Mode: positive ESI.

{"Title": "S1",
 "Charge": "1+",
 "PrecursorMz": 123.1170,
 "peak_list": [[55.0550, 3], [57.0707, 5, "C4H9+ (C5H6 lost)"], [67.0550, 17, "C5H7+ (C4H8 lost)"], [79.0549, 8, "C6H7+ (C3H8 lost)"], [81.0705, 100, "C6H9+ (C3H6 lost)"], [95.0496, 6], [95.0860, 13, "C7H11+ (C2H4 lost)"], [100.0249, 5], [123.1171, 45, "C9H15+ precursor"]]}
Composition C9H15+; not identified further. Observed at 8.7 min.

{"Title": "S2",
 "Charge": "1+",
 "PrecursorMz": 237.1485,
 "peak_list": [[69.0706, 100, "C5H9+ (C9H12O3 lost)"], [83.0861, 24, "C6H11+ (C8H10O3 lost)"], [93.0703, 28, "C7H9+ (C7H12O3 lost)"], [95.0862, 20, "C7H11+ (C7H10O3 lost)"], [97.0654, 24, "C6H9O+ (C8H12O2 lost)"], [107.0859, 23, "C8H11+ (C6H10O3 lost)"], [111.0081, 89, "C5H3O3+ (C9H18 lost)"], [127.0392, 46, "C6H7O3+ (C8H14 lost)"], [135.1171, 31, "C10H15+ (C4H6O3 lost)"], [139.0392, 74, "C7H7O3+ (C7H14 lost)"], [149.1327, 42, "C11H17+ (C3H4O3 lost)"], [177.1277, 25, "C12H17O+ (C2H4O2 lost)"], [195.1383, 32, "C12H19O2+ (C2H2O lost)"], [237.1486, 60, "C14H21O3+ precursor"]]}
Composition C14H21O3+; not identified further. Observed at 8.7 min.
Candidates for C14H20O3 [M+H]+, with the chance of each: 4-hydroxy-6-(non-8-en-1-yl)-pyran-2-one, C=CCCCCCCCc1cc(O)cc(=O)o1 (0.18); none of these (0.82)

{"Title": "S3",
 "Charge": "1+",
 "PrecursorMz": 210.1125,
 "peak_list": [[57.0707, 17, "C4H9+ (C7H7NO3 lost)"], [69.0704, 3], [86.0972, 4], [95.0861, 5, "C7H11+ (C4H5NO3 lost)"], [110.0241, 3], [112.0396, 3], [122.0239, 7, "C6H4NO2+ (C5H12O lost)"], [122.0969, 4], [140.0344, 100, "C6H6NO3+ (C5H10 lost)"], [150.0915, 21, "C9H12NO+ (C2H4O2 lost)"], [154.0500, 19, "C7H8NO3+ (C4H8 lost)"], [178.0864, 17, "C10H12NO2+ (CH4O lost)"], [196.0970, 28, "C10H14NO3+ (CH2 lost)"], [210.1129, 32, "C11H16NO3+ precursor"]]}
Composition C11H16NO3+; not identified further. Observed at 8.7 min.

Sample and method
Sample origin: Caenorhabditis elegans
Instrument: Q Exactive HF
Preparation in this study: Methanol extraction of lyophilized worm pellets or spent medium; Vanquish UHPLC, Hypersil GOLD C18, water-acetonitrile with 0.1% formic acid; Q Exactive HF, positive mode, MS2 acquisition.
Study design: Comparative metabolomics of C. elegans mutants lacking lysosome-related organelles (glo-1) or carboxylesterases (cest genes) against wild type, to find which modular ascarosides and glucosides depend on them. Worm body (endo) and spent medium (exo) extracts were analysed.
Sample metadata: method: MS2 acquisition: top5; material: spent medium (exo-metabolome); genotype: glo-1 null mutant
Study: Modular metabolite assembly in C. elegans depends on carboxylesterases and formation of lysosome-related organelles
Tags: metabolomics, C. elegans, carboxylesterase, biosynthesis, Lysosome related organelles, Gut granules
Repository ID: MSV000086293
